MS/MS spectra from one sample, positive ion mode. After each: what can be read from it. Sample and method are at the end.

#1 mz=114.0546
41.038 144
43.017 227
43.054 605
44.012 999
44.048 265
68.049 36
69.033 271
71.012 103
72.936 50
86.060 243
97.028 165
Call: Level 3: related to the [M+H]+ ion of 2-Pyrrolidinone, OC1=NCCC1, with +CO (+27.9949 Da). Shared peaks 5, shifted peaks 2. Ion C5H8NO2+, neutral C5H7NO2. The link is tentative. Eluted at 0.4 min.
Peaks:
- 41.038 = C3H5+ (loss of C2H3NO2)
- 43.017 = C2H3O+ (loss of C3H5NO)
- 43.054 = C3H7+ (loss of C2HNO2)
- 44.012 = CH2NO+ (loss of C4H6O)
- 44.048 = C2H6N+ (loss of C3H2O2)
- 68.049 = C4H6N+ (loss of CH2O2)
- 69.033 = C4H5O+ (loss of CH3NO)
- 71.012 = C3H3O2+ (loss of C2H5N)
- 86.060 = C4H8NO+ (loss of CO)
- 97.028 = C5H5O2+ (loss of NH3)

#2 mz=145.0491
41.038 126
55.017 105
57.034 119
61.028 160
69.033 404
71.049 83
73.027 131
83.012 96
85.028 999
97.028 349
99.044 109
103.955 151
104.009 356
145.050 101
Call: Ion formula C6H9O4+; adduct and structure open. Eluted at 0.5 min.
Peaks:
- 41.038 = C3H5+ (loss of C3H4O4)
- 55.017 = C3H3O+ (loss of C3H6O3)
- 57.034 = C3H5O+ (loss of C3H4O3)
- 61.028 = C2H5O2+ (loss of C4H4O2)
- 69.033 = C4H5O+ (loss of C2H4O3)
- 71.049 = C4H7O+ (loss of C2H2O3)
- 73.027 = C3H5O2+ (loss of C3H4O2)
- 83.012 = C4H3O2+ (loss of C2H6O2)
- 85.028 = C4H5O2+ (loss of C2H4O2)
- 97.028 = C5H5O2+ (loss of CH4O2)
- 99.044 = C5H7O2+ (loss of CH2O2)
- 145.050 = C6H9O4+ precursor

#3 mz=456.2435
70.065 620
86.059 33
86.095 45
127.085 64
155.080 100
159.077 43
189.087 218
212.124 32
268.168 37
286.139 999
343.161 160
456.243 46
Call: C20H34N5O7+; most likely C20H33N5O7 as [M+H]+. No structure assigned. Likely class: Polypeptides. Eluted at 0.6 min.
Peaks:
- 70.065 = C4H8N+
- 86.095 = C5H12N+
- 127.085 = C6H11N2O+
- 155.080 = C7H11N2O2+
- 159.077 = C6H11N2O3+
- 189.087 = C7H13N2O4+
- 286.139 = C12H20N3O5+ (loss of C8H14N2O2)
- 456.243 = C20H34N5O7+ precursor

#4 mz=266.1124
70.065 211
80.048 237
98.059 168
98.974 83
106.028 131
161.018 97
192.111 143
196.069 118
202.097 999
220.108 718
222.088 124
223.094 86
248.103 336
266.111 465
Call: C12H16N3O4+; most likely C12H15N3O4 as [M+H]+. No structure assigned. Likely class: Carboxylic acids and derivatives. Eluted at 0.6 min.
Peaks:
- 70.065 = C4H8N+ (loss of C8H8N2O4)
- 80.048 = C5H6N+ (loss of C7H10N2O4)
- 98.059 = C5H8NO+ (loss of C7H8N2O3)
- 106.028 = C6H4NO+ (loss of C6H12N2O3)
- 192.111 = C10H14N3O+ (loss of C2H2O3)
- 196.069 = C8H10N3O3+ (loss of C4H6O)
- 202.097 = C11H12N3O+ (loss of CH2O2 + H2O)
- 220.108 = C11H14N3O2+ (loss of CH2O2)
- 248.103 = C12H14N3O3+ (loss of H2O)
- 266.111 = C12H16N3O4+ precursor

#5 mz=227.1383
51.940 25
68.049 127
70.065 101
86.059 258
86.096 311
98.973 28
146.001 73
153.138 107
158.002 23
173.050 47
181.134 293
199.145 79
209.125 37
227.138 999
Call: C11H19N2O3+; most likely C11H18N2O3 as [M+H]+. No structure assigned. Likely class: Carboxylic acids and derivatives. Eluted at 0.9 min.
Peaks:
- 68.049 = C4H6N+ (loss of C7H13NO3)
- 70.065 = C4H8N+ (loss of C7H11NO3)
- 86.059 = C4H8NO+ (loss of C7H11NO2)
- 86.096 = C5H12N+ (loss of C6H7NO3)
- 153.138 = C9H17N2+ (loss of C2H2O3)
- 181.134 = C10H17N2O+ (loss of CH2O2)
- 199.145 = C10H19N2O2+ (loss of CO)
- 227.138 = C11H19N2O3+ precursor
Candidates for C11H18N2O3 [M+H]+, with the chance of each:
- CC(C)CC1NC(=O)C2C(O)CCN2C1=O, p=0.29
- CC(C)CC1N=C(O)C2CCC(O)N2C1=O, p=0.15
- cyclo(L-Leu-L-4-Hyp), CC(C)CC1NC(=O)C2CC(O)CN2C1=O, p=0.14
- CCC(C)C1NC(=O)C2C(O)CCN2C1=O, p=0.05
- cyclo(2-Hydroxy-Pro-Leu), CC(C)CC1NC(=O)C2(O)CCCN2C1=O, p=0.05
- something else, p=0.32

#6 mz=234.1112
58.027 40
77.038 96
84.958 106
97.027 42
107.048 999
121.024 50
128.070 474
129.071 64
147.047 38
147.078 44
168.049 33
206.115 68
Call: Ion formula C13H16NO3+; adduct and structure open. Eluted at 1.5 min.
Peaks:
- 58.027 = C2H4NO+ (loss of C11H12O2)
- 77.038 = C6H5+ (loss of C7H11NO3)
- 97.027 = C5H5O2+ (loss of C8H11NO)
- 107.048 = C7H7O+ (loss of C6H9NO2)
- 128.070 = C6H10NO2+ (loss of C7H6O)
- 206.115 = C12H16NO2+ (loss of CO)

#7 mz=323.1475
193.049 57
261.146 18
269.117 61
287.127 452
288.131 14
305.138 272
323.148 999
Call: C17H23O6+; most likely C17H22O6 as [M+H]+. No structure assigned. Eluted at 2.1 min.
Peaks:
- 193.049 = C10H9O4+ (loss of C7H14O2)
- 261.146 = C16H21O3+ (loss of CH2O3)
- 269.117 = C17H17O3+ (loss of 3 H2O)
- 287.127 = C17H19O4+ (loss of 2 H2O)
- 305.138 = C17H21O5+ (loss of H2O)
- 323.148 = C17H23O6+ precursor

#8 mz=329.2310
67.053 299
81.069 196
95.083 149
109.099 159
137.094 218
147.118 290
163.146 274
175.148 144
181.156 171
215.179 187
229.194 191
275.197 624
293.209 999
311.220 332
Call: Ion formula C18H33O5+; adduct and structure open. Eluted at 2.5 min.
Peaks:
- 67.053 = C5H7+
- 81.069 = C6H9+
- 147.118 = C11H15+ (loss of C7H18O5)
- 163.146 = C12H19+ (loss of C6H14O5)
- 175.148 = C13H19+ (loss of C5H14O5)
- 181.156 = C12H21O+ (loss of C6H12O4)
- 215.179 = C16H23+ (loss of C2H10O5)
- 229.194 = C17H25+ (loss of CH8O5)
- 275.197 = C18H27O2+ (loss of 3 H2O)
- 293.209 = C18H29O3+ (loss of 2 H2O)
- 311.220 = C18H31O4+ (loss of H2O)

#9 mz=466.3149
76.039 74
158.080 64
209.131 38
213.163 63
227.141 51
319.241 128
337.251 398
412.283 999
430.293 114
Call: Neutral formula C26H43NO6 ([M+H]+); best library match glycocholic acid, SMILES CC(CCC(=O)NCC(=O)O)C1CCC2C3C(O)CC4CC(O)CCC4(C)C3CC(O)C12C. (Lipids and lipid-like molecules / Steroids and steroid derivatives). Eluted at 2.5 min.
Peaks:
- 76.039 = C2H6NO2+
- 158.080 = C7H12NO3+
- 209.131 = C16H17+
- 213.163 = C16H21+
- 227.141 = C16H19O+
- 319.241 = C24H31+ (loss of C2H13NO6)
- 337.251 = C24H33O+ (loss of C2H11NO5)
- 412.283 = C26H38NO3+ (loss of 3 H2O)
- 430.293 = C26H40NO4+ (loss of 2 H2O)

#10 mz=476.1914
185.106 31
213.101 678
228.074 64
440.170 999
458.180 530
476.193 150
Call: C25H26N5O5+; most likely C25H25N5O5 as [M+H]+. No structure assigned. Likely class: Diazanaphthalenes. Eluted at 2.5 min.
Peaks:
- 213.101 = C13H13N2O+
- 440.170 = C25H22N5O3+ (loss of 2 H2O)
- 458.180 = C25H24N5O4+ (loss of H2O)
- 476.193 = C25H26N5O5+ precursor
Candidates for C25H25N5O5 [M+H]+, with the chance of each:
- CC1(C)NC2N(C1=O)c1ccccc1C2(O)CC1C(=O)NC(C)(O)c2nc3ccccc3c(=O)n21 (in silico), p=0.19
- something else, p=0.81

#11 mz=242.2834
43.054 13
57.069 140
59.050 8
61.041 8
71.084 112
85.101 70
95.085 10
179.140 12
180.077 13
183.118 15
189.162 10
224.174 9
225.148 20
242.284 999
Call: Ion formula C16H36N+; adduct and structure open. Likely class: Organonitrogen compounds. Eluted at 2.6 min.
Peaks:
- 43.054 = C3H7+ (loss of C13H29N)
- 57.069 = C4H9+ (loss of C12H27N)
- 71.084 = C5H11+ (loss of C11H25N)
- 85.101 = C6H13+ (loss of C10H23N)
- 242.284 = C16H36N+ precursor

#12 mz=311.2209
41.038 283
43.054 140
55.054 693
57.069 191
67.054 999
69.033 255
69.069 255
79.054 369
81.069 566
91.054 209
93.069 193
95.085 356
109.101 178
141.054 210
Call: Ion formula C18H31O4+; adduct and structure open. Eluted at 2.6 min.
Peaks:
- 41.038 = C3H5+
- 43.054 = C3H7+
- 55.054 = C4H7+
- 57.069 = C4H9+
- 67.054 = C5H7+
- 69.033 = C4H5O+
- 69.069 = C5H9+
- 79.054 = C6H7+
- 81.069 = C6H9+
- 91.054 = C7H7+
- 93.069 = C7H9+
- 95.085 = C7H11+
- 109.101 = C8H13+
- 141.054 = C7H9O3+ (loss of C11H22O)
Candidates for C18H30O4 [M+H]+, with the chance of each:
- Sterebin A, CC(=O)C=CC1C(C)(O)C(O)C(O)C2C(C)(C)CCCC21C, p=0.23
- something else, p=0.77

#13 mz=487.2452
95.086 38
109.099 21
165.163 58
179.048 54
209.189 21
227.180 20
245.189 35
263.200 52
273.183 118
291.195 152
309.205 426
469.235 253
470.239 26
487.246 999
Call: Ion formula C26H40KO6+; adduct and structure open. Another ion of the same compound would help confirm this. Eluted at 2.6 min.
Peaks:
- 95.086 = C7H11+
- 109.099 = C8H13+
- 165.163 = C12H21+
- 209.189 = C14H25O+
- 227.180 = C17H23+
- 245.189 = C17H25O+
- 263.200 = C17H27O2+
- 273.183 = C18H25O2+
- 291.195 = C18H27O3+ (loss of C8H13KO3)
- 309.205 = C18H29O4+ (loss of C8H11KO2)
- 469.235 = C26H38KO5+ (loss of H2O)
- 487.246 = C26H40KO6+ precursor

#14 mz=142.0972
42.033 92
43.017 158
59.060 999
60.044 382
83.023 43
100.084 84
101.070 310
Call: Ion formula C6H12N3O+; adduct and structure open. Likely class: Carboxylic acids and derivatives. Eluted at 2.8 min.
Peaks:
- 42.033 = C2H4N+ (loss of C4H8N2O)
- 43.017 = C2H3O+ (loss of C4H9N3)
- 59.060 = C2H7N2+ (loss of C4H5NO)
- 60.044 = C2H6NO+ (loss of C4H6N2)
- 83.023 = C3H3N2O+ (loss of C3H9N)
- 101.070 = C4H9N2O+ (loss of C2H3N)

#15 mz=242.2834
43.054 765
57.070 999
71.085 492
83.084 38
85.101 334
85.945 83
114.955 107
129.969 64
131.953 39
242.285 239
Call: Ion formula C16H36N+; adduct and structure open. Likely class: Organonitrogen compounds. Eluted at 3.1 min.
Peaks:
- 43.054 = C3H7+ (loss of C13H29N)
- 57.070 = C4H9+ (loss of C12H27N)
- 71.085 = C5H11+ (loss of C11H25N)
- 85.101 = C6H13+ (loss of C10H23N)
- 242.285 = C16H36N+ precursor

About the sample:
Source: Penicillium atrosanguineum
MS platform: 6545 Q-TOF LC/MS
Study design: Wild type Penicillium species were grown on different media to find what triggers production of the pigment phoenicin. Runs cover several media for P. atrosanguineum, and CY30 versus CY90 media for four species.
Medium: MEA
Time: 11 days
Strain: 34669
Genotype: wild type
Extract: methanol 1:1
Data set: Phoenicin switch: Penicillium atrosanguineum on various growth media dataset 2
